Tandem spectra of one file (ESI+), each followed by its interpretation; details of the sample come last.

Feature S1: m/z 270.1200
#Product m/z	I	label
70.065	8	C4H8N+
84.081	11	C5H10N+
86.097	4
110.071	100	C5H8N3+
122.071	7	C6H8N3+
129.103	4
134.019	8
136.076	5	C8H10NO+
138.067	4
142.048	7
150.066	5	C7H8N3O+
151.084	4
156.077	20	C6H10N3O2+
167.093	9	C7H11N4O+
178.061	12	C8H8N3O2+ (loss of C2H8N2O2)
195.088	16	C8H11N4O2+ (loss of C2H5NO2)
235.083	12	C10H11N4O3+ (loss of H2O + NH3)
253.094	5	C10H13N4O4+ (loss of NH3)
270.120	4	C10H16N5O4+ precursor
ID: Ion C10H16N5O4+, likely [M+H]+ of C10H15N5O4; structure open. Estimated probability 0.99. It comes off at 13 s.
Ranked candidates for C10H15N5O4 [M+H]+: Gly-gly-his, NCC(=O)NCC(=O)NC(Cc1cnc[nH]1)C(=O)O (7%); NCC(=O)NC(Cc1cnc[nH]1)C(=O)NCC(=O)O (7%); NC(Cc1cnc[nH]1)C(=O)NCC(=O)NCC(=O)O (4%); something else (82%)

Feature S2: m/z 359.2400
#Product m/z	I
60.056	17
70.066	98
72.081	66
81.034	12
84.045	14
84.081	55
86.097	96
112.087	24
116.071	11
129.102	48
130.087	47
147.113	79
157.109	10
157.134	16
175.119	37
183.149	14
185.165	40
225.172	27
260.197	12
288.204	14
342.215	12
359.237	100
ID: Unassigned. It comes off at 20 s.

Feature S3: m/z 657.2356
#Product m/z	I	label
60.045	5
70.066	4
96.045	6	C5H6NO+
110.072	5
121.029	18	C7H5O2+
126.055	11	C6H8NO2+
138.055	100	C7H8NO2+
144.066	8	C6H10NO3+
151.040	5	C8H7O3+
167.034	20	C8H7O4+
168.066	32	C8H10NO3+
179.034	8	C9H7O4+
186.076	13	C8H12NO4+
196.060	4	C9H10NO4+
197.045	16	C9H9O5+
204.087	24	C8H14NO5+
214.072	4	C9H12NO5+
232.082	4	C9H14NO6+
256.081	5	C11H14NO6+
274.092	54	C11H16NO7+
292.103	9	C11H18NO8+
366.142	4
ID: Level 2: 3'-SLN | C25H42N2O19 | [M+H-H2O]+ | CC(=O)NC1C(O)OC(CO)C(OC2OC(CO)C(O)C(OC3(C(=O)O)CC(O)C(NC(C)=O)C(C(O)C(O)CO)O3)C2O)C1O The isomer 6'-SLN (CC(=O)NC1C(O)OC(CO)C(OC2OC(COC3(C(=O)O)CC(O)C(NC(C)=O)C(C(O)C(O)CO)O3)C(O)C(O)C2O)C1O) fits about as well. It comes off at 26 s.

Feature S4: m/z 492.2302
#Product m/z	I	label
60.045	17	C2H6NO+
70.065	14	C4H8N+
72.081	10	C4H10N+
74.060	12	C3H8NO+
84.045	18	C4H6NO+
84.081	16	C5H10N+
86.097	100	C5H12N+
101.071	12	C4H9N2O+
102.055	14	C4H8NO2+
110.072	11	C5H8N3+
129.066	12	C5H9N2O2+
129.102	17
147.077	28	C5H11N2O3+
157.061	9	C6H9N2O3+
175.072	39	C6H11N2O4+
177.087	20	C6H13N2O4+
187.144	10	C9H19N2O2+
201.124	96	C9H17N2O3+
228.098	15	C9H14N3O4+
229.119	33	C10H17N2O4+
246.109	9	C9H16N3O5+
264.120	14	C9H18N3O6+
ID: Ion C19H34N5O10+, likely [M+H]+ of C19H33N5O10; structure open. Estimated probability 0.98. It comes off at 32 s.
Ranked candidates for C19H33N5O10 [M+H]+: CC(C)CC(NC(=O)C(N)CC(=O)O)C(=O)NC(CO)C(=O)NC(CO)C(=O)NC(C)C(=O)O (in silico) (14%); something else (86%)

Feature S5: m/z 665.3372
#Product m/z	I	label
70.066	88	C4H8N+
84.045	8	C4H6NO+
101.071	47	C4H9N2O+
110.072	69	C5H8N3+
129.066	9	C5H9N2O2+
129.102	9
155.082	10	C7H11N2O2+
169.061	10	C7H9N2O3+
179.093	9	C8H11N4O+
186.088	23	C7H12N3O3+
197.128	13	C10H17N2O2+
224.116	10	C11H16N2O3+•
235.083	100	C10H11N4O3+
242.150	9	C11H20N3O3+
243.134	25	C11H19N2O4+
252.109	94	C10H14N5O3+
255.144	10
283.111	8
283.139	57
317.181	9
414.236	74
665.339	11	C28H45N10O9+ precursor
ID: Ion C28H45N10O9+, likely [M+H]+ of C28H44N10O9; structure open. Estimated probability 0.97. It comes off at 32 s.
Ranked candidates for C28H44N10O9 [M+H]+: CC(C)CC(NC(=O)C(CCC(N)=O)NC(=O)CNC(=O)C1CCCN1C(=O)C(Cc1cnc[nH]1)NC(=O)C(N)CC(N)=O)C(=O)O (in silico) (8%); CCC(C)C(NC(=O)C(CCC(N)=O)NC(=O)CNC(=O)C1CCCN1C(=O)C(Cc1cnc[nH]1)NC(=O)C(N)CC(N)=O)C(=O)O (in silico) (5%); something else (87%)

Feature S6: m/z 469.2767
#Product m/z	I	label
70.066	17	C4H8N+
72.081	10	C4H10N+
84.081	4	C5H10N+
86.097	13	C5H12N+
110.071	83	C5H8N3+
120.081	7	C8H10N+
138.066	5	C6H8N3O+
155.082	5	C7H11N2O2+
156.077	5	C6H10N3O2+
164.119	13	C9H14N3+
166.061	56	C7H8N3O2+
178.134	5	C10H16N3+
209.140	20	C10H17N4O+
220.108	41	C11H14N3O2+
223.156	16	C11H19N4O+
237.135	100	C11H17N4O2+
238.139	6
251.150	16
350.220	28	C17H28N5O3+
351.221	4
370.208	7	C16H28N5O5+ (loss of C5H9NO)
469.283	7	C21H37N6O6+ precursor
ID: Ion C21H37N6O6+, likely [M+H]+ of C21H36N6O6; structure open. Estimated probability 0.99. It comes off at 37 s.
Ranked candidates for C21H36N6O6 [M+H]+: CCC(C)C(NC(=O)C(Cc1cnc[nH]1)NC(=O)C(N)C(C)C)C(=O)NC(C(=O)O)C(C)O (in silico) (15%); CC(C)CC(NC(=O)C(Cc1cnc[nH]1)NC(=O)C(N)C(C)C)C(=O)NC(C(=O)O)C(C)O (in silico) (5%); something else (80%)

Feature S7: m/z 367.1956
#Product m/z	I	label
60.045	23	C2H6NO+
70.066	25	C4H8N+
72.081	20	C4H10N+
84.045	10	C4H6NO+
84.081	22	C5H10N+
86.097	39	C5H12N+
110.072	66	C5H8N3+
116.071	9	C5H10NO2+
120.081	46	C8H10N+
129.103	15
136.076	11	C8H10NO+
138.055	21	C7H8NO2+
156.078	11
191.118	10	C11H15N2O+
209.140	24	C10H17N4O+
223.156	11	C11H19N4O+
229.098	10	C13H13N2O2+
237.135	14	C11H17N4O2+
251.151	12	C12H19N4O2+
268.128	17	C10H19N3NaO4+ (loss of C5H9NO)
296.158	41	C12H23N3NaO4+ (loss of C3H5NO)
367.196	100	C15H28N4NaO5+ precursor
ID: Ion C15H28N4NaO5+, likely [M+Na]+ of C15H28N4O5; structure open. This ion alone may not settle the call. Estimated probability 0.92. It comes off at 41 s.

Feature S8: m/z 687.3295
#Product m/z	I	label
64.975	3
70.066	43	C4H8N+
84.045	5	C4H6NO+
86.097	100	C5H12N+
95.037	4
120.065	4	C4H10NO3+
128.877	4
183.150	9	C10H19N2O+
185.093	21	C8H13N2O3+
196.060	6	C9H10NO4+
213.088	24
243.110	5	C10H11N8+
275.075	4
279.191	5
306.345	4
308.160	6	C15H22N3O4+
326.174	5
327.131	8
328.113	5
344.158	8	C13H22N5O6+
362.166	6
454.229	5
ID: Ion C28H47N8O12+, likely [M+H]+ of C28H46N8O12; structure open. Likely class: Polypeptides. Estimated probability 0.95. It comes off at 41 s.
Ranked candidates for C28H46N8O12 [M+H]+: CCC(C)C(NC(=O)C1CCCN1C(=O)C(N)CC(=O)O)C(=O)NC(CCC(N)=O)C(=O)NC(CC(N)=O)C(=O)NC(C(=O)O)C(C)O (in silico) (16%); something else (84%)

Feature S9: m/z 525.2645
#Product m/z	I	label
70.065	7	C4H8N+
84.081	7	C5H10N+
101.072	5	C4H9N2O+
110.071	8	C5H8N3+
120.081	6	C8H10N+
136.076	6	C8H10NO+
226.080	7	C7H13N3NaO4+
252.097	7
279.107	5
295.138	5
296.161	7
297.118	22	C10H18N4NaO5+
323.134	16	C12H20N4NaO5+
341.143	43
390.214	5
408.225	9	C19H30N5O5+
436.217	15	C18H31N5NaO6+ (loss of C3H7NO2)
454.228	40	C18H33N5NaO7+ (loss of C3H5NO)
455.231	5
507.257	15
508.241	8
525.266	100	C21H38N6NaO8+ precursor
ID: Ion C21H38N6NaO8+, likely [M+Na]+ of C21H38N6O8; structure open. Estimated probability 0.94. It comes off at 47 s.

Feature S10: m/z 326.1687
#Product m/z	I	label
70.066	24	C4H8N+
72.081	14	C4H10N+
84.045	5	C4H6NO+
84.081	10	C5H10N+
86.097	19	C5H12N+
88.039	2	C3H6NO2+
100.938	2
110.071	23	C5H8N3+
111.075	3
116.071	2	C5H10NO2+
120.081	5	C8H10N+
129.102	5
130.087	3	C6H12NO2+
136.076	9	C8H10NO+
142.048	5	C4H9NNaO3+
169.059	17	C5H10N2NaO3+
183.151	2
213.085	48	C7H14N2NaO4+
229.063	3
252.154	3
282.143	24	C11H21N3NaO4+ (loss of C2H4O)
326.169	100	C13H25N3NaO5+ precursor
ID: Ion C13H25N3NaO5+, likely [M+Na]+ of C13H25N3O5; structure open. Estimated probability 0.94. It comes off at 48 s.

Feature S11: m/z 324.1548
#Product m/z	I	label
70.066	24	C4H8N+
72.081	16	C4H10N+
74.060	14	C3H8NO+
84.045	15	C4H6NO+
84.081	15	C5H10N+
86.060	16	C4H8NO+
86.097	54	C5H12N+
110.071	100	C5H8N3+
113.071	16	C5H9N2O+
120.081	68	C8H10N+
129.103	8
131.082	32	C5H11N2O2+
144.081	38	C10H10N+
159.077	19	C6H11N2O3+
166.086	35	C9H12NO2+
178.134	15	C10H16N3+
185.108	6	C12H13N2+
207.112	5	C11H15N2O2+
223.155	44
251.151	41	C14H21NO3+•
305.150	5
324.155	6	C15H22N3O5+ precursor
ID: Ion C15H22N3O5+, likely [M+H]+ of C15H21N3O5; structure open. Estimated probability 0.92. It comes off at 53 s.
Ranked candidates for C15H21N3O5 [M+H]+: Ala-Ser-Phe, CC(N)C(=O)NC(CO)C(=O)NC(Cc1ccccc1)C(=O)O (21%); Gly-Thr-Phe, CC(O)C(NC(=O)CN)C(=O)NC(Cc1ccccc1)C(=O)O (3%); something else (76%)

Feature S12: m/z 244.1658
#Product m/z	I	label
69.070	3	C5H9+
70.066	100	C4H8N+
72.081	2	C4H10N+
84.045	13	C4H6NO+
84.081	38	C5H10N+
85.029	11
86.097	30	C5H12N+
87.100	2
88.039	3	C3H6NO2+
101.108	9	C5H13N2+
102.055	6	C4H8NO2+
129.103	26
130.087	18	C6H12NO2+
132.102	3	C6H14NO2+
142.050	12
144.081	5	C10H10N+
147.113	28	C6H15N2O2+ (loss of C5H7NO)
169.086	18
185.081	2
198.113	22	C10H16NO3+ (loss of CH6N2)
226.156	3	C11H20N3O2+ (loss of H2O)
244.166	29	C11H22N3O3+ precursor
ID: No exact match. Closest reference: isoleucyl-lysine, CCC(C)C(N)C(=O)NC(CCCCN)C(=O)O ([M+H]+ 260.1969), shifted by -16.0313 (-CH4). Likely C11H21N3O3, observed as [M+H]+. The link is tentative. It comes off at 59 s.

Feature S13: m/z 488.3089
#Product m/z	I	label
70.065	32	C4H8N+
72.081	48	C4H10N+
84.081	36	C5H10N+
86.097	100	C5H12N+
102.055	8	C4H8NO2+
129.103	46
130.050	7	C5H8NO3+
130.086	28	C6H12NO2+
147.076	28	C5H11N2O3+
147.113	57	C6H15N2O2+
183.113	6	C9H15N2O2+
187.108	6	C8H15N2O3+
197.129	6	C10H17N2O2+
200.140	15	C9H18N3O2+
201.124	19	C9H17N2O3+
215.139	18	C10H19N2O3+
228.135	6	C10H18N3O3+
229.119	14	C10H17N2O4+
243.135	32	C11H19N2O4+
246.182	38	C11H24N3O3+
260.160	7	C11H22N3O4+
488.311	43	C22H42N5O7+ precursor
ID: The ion is C22H42N5O7+. Likely class: Polypeptides. Estimated probability 1.00. It comes off at 69 s.

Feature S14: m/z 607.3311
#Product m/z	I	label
63.996	5
70.066	8	C4H8N+
72.081	100	C4H10N+
86.097	16	C5H12N+
112.880	5
129.102	7
171.077	27	C7H11N2O3+
189.087	16	C7H13N2O4+
207.096	7
215.140	9	C10H19N2O3+
270.145	50	C12H20N3O4+
288.156	14	C12H22N3O5+
ID: The ion is C25H47N6O11+. Estimated probability 0.92. It comes off at 93 s.

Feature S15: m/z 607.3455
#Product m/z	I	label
70.066	90	C4H8N+
72.081	26	C4H10N+
84.081	24	C5H10N+
86.097	6	C5H12N+
96.033	6
101.071	7	C4H9N2O+
104.053	5
110.071	20	C5H8N3+
129.102	31
136.076	8	C8H10NO+
147.113	27	C6H15N2O2+
156.001	5
166.061	5	C7H8N3O2+
168.134	5
217.082	7	C8H13N2O5+
226.155	24	C11H20N3O2+
237.123	94	C10H15N5O2+•
244.166	100	C11H22N3O3+
265.119	50
360.828	7
607.343	12	C29H47N6O8+ precursor
ID: Ion C29H47N6O8+, likely [M+H]+ of C29H46N6O8; structure open. Likely class: Polypeptides. Estimated probability 0.99. It comes off at 113 s.
Ranked candidates for C29H46N6O8 [M+H]+: CC(C)C(NC(=O)C(Cc1ccc(O)cc1)NC(=O)C(N)C(C)O)C(=O)N1CCCC1C(=O)NC(CCCCN)C(=O)O (in silico) (17%); something else (83%)

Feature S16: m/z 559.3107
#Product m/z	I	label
70.066	18	C4H8N+
72.081	100	C4H10N+
86.097	66	C5H12N+
140.069	7
143.118	27	C7H15N2O+
157.134	12	C8H17N2O+
159.077	10	C6H11N2O3+
169.109	6	C7H13N4O+
171.113	33	C8H15N2O2+
185.129	13	C9H17N2O2+
187.072	29	C7H11N2O4+
197.104	6	C8H13N4O2+
203.139	12	C9H19N2O3+
211.181	6	C12H23N2O+
258.109	22	C10H16N3O5+
286.140	56	C12H20N3O5+
300.156	11	C13H22N3O5+
329.182	8
357.177	23	C15H25N4O6+
371.193	13	C16H27N4O6+
442.270	7
470.260	6	C21H36N5O7+ (loss of C3H7NO2)
ID: Ion C24H43N6O9+, likely [M+H]+ of C24H42N6O9; structure open. Estimated probability 0.91. It comes off at 124 s.

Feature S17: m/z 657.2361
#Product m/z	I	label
60.045	3
70.066	24	C4H8N+
96.045	4	C5H6NO+
98.061	4
121.029	20	C7H5O2+
126.055	14	C6H8NO2+
130.000	3
138.055	100	C7H8NO2+
141.103	4
144.066	9	C6H10NO3+
167.034	24	C8H7O4+
168.066	29	C8H10NO3+
179.034	5	C9H7O4+
186.077	12	C8H12NO4+
197.045	16	C9H9O5+
204.087	22	C8H14NO5+
214.072	5	C9H12NO5+
256.082	6	C11H14NO6+
274.092	46	C11H16NO7+
292.104	10	C11H18NO8+
343.230	3
437.936	3
ID: [M+H-H2O]+ of C25H42N2O19: 3'-SLN, CC(=O)NC1C(O)OC(CO)C(OC2OC(CO)C(O)C(OC3(C(=O)O)CC(O)C(NC(C)=O)C(C(O)C(O)CO)O3)C2O)C1O, or an isomer much like it. Estimated probability 0.99. It comes off at 124 s.
Ranked candidates for C25H42N2O19 [M+H-H2O]+: Adgggg, CC(=O)NC1C(O)CC(OC2C(O)C(CO)OC(OC3C(O)C(CO)OC(O)C3NC(C)=O)C2O)(C(=O)O)OC1C(O)C(O)CO (10%); beta-Galp-(1->3)-[beta-Neup5Ac-(2->6)]-GalpNAc, CC(=O)NC1C(O)CC(OCC2OC(O)C(NC(C)=O)C(OC3OC(CO)C(O)C(O)C3O)C2O)(C(=O)O)OC1C(O)C(O)CO (9%); 3'-SLN, CC(=O)NC1C(O)OC(CO)C(OC2OC(CO)C(O)C(OC3(C(=O)O)CC(O)C(NC(C)=O)C(C(O)C(O)CO)O3)C2O)C1O (8%); CC(=O)NC1C(O)OC(COC2(C(=O)O)CC(O)C(NC(C)=O)C(C(O)C(O)CO)O2)C(OC2OC(CO)C(O)C(O)C2O)C1O (7%); something else (66%)

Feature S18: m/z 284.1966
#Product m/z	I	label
70.066	9	C4H8N+
72.081	11	C4H10N+
75.056	6	C2H7N2O+
84.081	3
86.097	100	C5H12N+
110.072	2
120.081	2
129.102	2
143.118	52	C7H15N2O+
171.113	14	C8H15N2O2+
244.167	3
ID: The ion is C14H26N3O3+. This ion alone may not settle the call. Estimated probability 0.95. It comes off at 141 s.

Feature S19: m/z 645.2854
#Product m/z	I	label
70.066	79	C4H8N+
72.081	24	C4H10N+
74.060	7	C3H8NO+
84.081	10	C5H10N+
86.097	76	C5H12N+
101.071	15	C4H9N2O+
110.071	10	C5H8N3+
129.102	8
141.102	9	C7H13N2O+
169.098	18	C8H13N2O2+
173.129	29	C8H17N2O2+
183.151	7
186.088	7
200.140	16	C9H18N3O2+
201.124	8	C9H17N2O3+
215.140	9	C10H19N2O3+
282.121	7
300.131	7	C11H18N5O5+
443.190	23
482.239	18
544.237	40	C24H35N5NaO8+
645.286	100	C28H42N6NaO10+ precursor
ID: Ion C28H42N6NaO10+, likely [M+Na]+ of C28H42N6O10; structure open. Likely class: Polypeptides. This ion alone may not settle the call. Estimated probability 0.92. It comes off at 141 s.

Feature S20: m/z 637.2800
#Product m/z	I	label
60.045	2
70.066	15	C4H8N+
72.081	9	C4H10N+
84.045	6	C4H6NO+
84.081	4	C5H10N+
86.097	34	C5H12N+
102.055	5	C4H8NO2+
110.072	5	C5H8N3+
120.081	100	C8H10N+
121.084	4
129.102	5
133.061	10	C4H9N2O3+
183.113	5	C9H15N2O2+
201.123	7	C9H17N2O3+
215.139	4
227.067	8
229.119	13	C10H17N2O4+
235.108	10	C12H15N2O3+
244.093	14	C9H14N3O5+
249.124	13	C13H17N2O3+
262.103	5	C9H16N3O6+
277.118	15	C14H17N2O4+
ID: The ion is C28H41N6O11+. Estimated probability 0.94. It comes off at 148 s.

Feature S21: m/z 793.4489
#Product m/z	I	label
70.065	35	C4H8N+
72.081	11	C4H10N+
84.081	51	C5H10N+
86.097	36	C5H12N+
110.072	3
120.081	16	C8H10N+
125.071	12	C6H9N2O+
129.102	100
136.076	12	C8H10NO+
147.076	3
159.093	7	C10H11N2+
173.129	53	C8H17N2O2+
201.124	15	C9H17N2O3+
209.092	13	C10H13N2O3+
226.119	44	C10H16N3O3+
233.166	4
244.130	32	C10H18N3O4+
248.124	7	C9H18N3O5+
256.145	8	C15H18N3O+
284.140	13	C16H18N3O2+
316.150	4
385.189	3
ID: The ion is C37H61N8O11+. Estimated probability 0.97. It comes off at 179 s.

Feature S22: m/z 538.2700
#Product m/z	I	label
56.050	21	C3H6N+
70.065	69	C4H8N+
72.081	27	C4H10N+
83.061	12	C4H7N2+
84.045	21	C4H6NO+
84.081	18	C5H10N+
86.097	100	C5H12N+
101.071	9	C4H9N2O+
104.053	69	C4H10NS+
110.071	18	C5H8N3+
120.081	39	C8H10N+
129.066	23	C5H9N2O2+
129.102	12
136.076	32	C8H10NO+
166.086	12	C9H12NO2+
169.133	14	C9H17N2O+
196.145	37	C10H18N3O+
197.129	35	C10H17N2O2+
214.155	38	C10H20N3O2+
224.139	15	C11H18N3O2+
242.150	12	C11H20N3O3+
297.127	11
ID: Ion C25H40N5O6S+, likely [M+H]+ of C25H39N5O6S; structure open. Likely class: Polypeptides. Estimated probability 0.98. It comes off at 189 s.
Ranked candidates for C25H39N5O6S [M+H]+: CCC(C)C(NC(=O)C(N)CCC(N)=O)C(=O)NC(CCSC)C(=O)NC(Cc1ccccc1)C(=O)O (in silico) (11%); something else (89%)

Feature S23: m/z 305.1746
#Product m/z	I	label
55.055	12	C4H7+
69.070	13	C5H9+
81.070	6	C6H9+
93.070	11	C7H9+
109.101	15	C8H13+
135.081	7	C9H11O+
149.097	18	C10H13O+
151.076	86	C9H11O2+
161.060	17	C10H9O2+
163.076	19	C10H11O2+
175.076	17	C11H11O2+
177.091	35	C11H13O2+
180.102	18
189.091	100	C12H13O2+
191.107	59	C12H15O2+
203.107	34	C13H15O2+
217.124	6
229.123	6	C15H17O2+ (loss of C3H8O2)
259.169	36	C17H23O2+ (loss of CH2O2)
269.155	17	C18H21O2+ (loss of 2 H2O)
287.165	34	C18H23O3+ (loss of H2O)
305.175	41	C18H25O4+ precursor
ID: The ion is C18H25O4+. Estimated probability 1.00. It comes off at 231 s.

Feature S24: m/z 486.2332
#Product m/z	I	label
59.050	5	C3H7O+
85.029	5	C4H5O2+
113.023	4
131.071	6	C6H11O3+
137.060	21	C8H9O2+
141.018	18	C6H5O4+
148.004	9
149.060	7	C9H9O2+
161.060	10	C10H9O2+
163.076	15	C10H11O2+
177.091	100	C11H13O2+
189.091	11	C12H13O2+
191.107	5	C12H15O2+
201.091	4	C13H13O2+
203.071	4	C12H11O3+
233.081	4
247.170	12	C16H23O2+
257.154	30	C17H21O2+
275.164	76	C17H23O3+
276.168	6
277.071	5
293.175	9	C17H25O4+
ID: Ion C23H36NO10+, likely [M+NH4]+ of C23H32O10; structure open. Estimated probability 0.98. It comes off at 241 s.

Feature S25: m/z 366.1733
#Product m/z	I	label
126.022	40	C2H8NO3S+
126.055	19	C6H8NO2+
133.102	8	C10H13+
138.055	100	C7H8NO2+
157.101	8	C12H13+
159.116	11	C12H15+
168.066	24	C8H10NO3+
171.117	35	C13H15+
183.118	3
185.133	10	C14H17+
186.076	8	C8H12NO4+
191.108	6	C12H15O2+
197.133	20	C15H17+
199.113	18	C14H15O+
199.148	26	C15H19+
204.087	8
208.064	4	C7H14NO4S+
213.164	53	C16H21+
223.149	19	C17H19+
241.159	75	C17H21O+
242.163	3
366.174	9	C19H28NO4S+ precursor
ID: Level 4: C19H27NO4S | [M+H]+. It comes off at 244 s.

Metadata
Species: Mus musculus
Acquired on: Q Exactive
Preparation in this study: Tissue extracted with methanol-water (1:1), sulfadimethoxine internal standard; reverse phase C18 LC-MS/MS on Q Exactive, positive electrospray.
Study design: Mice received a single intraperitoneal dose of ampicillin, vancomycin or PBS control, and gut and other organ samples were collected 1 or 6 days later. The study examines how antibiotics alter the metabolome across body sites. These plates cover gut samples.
Material: ileum
Extract: methanol-water (1:1)
Method: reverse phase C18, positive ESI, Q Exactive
Project: ABX 3D Mouse Plates 1-16
Keywords: 3DMouse
Repository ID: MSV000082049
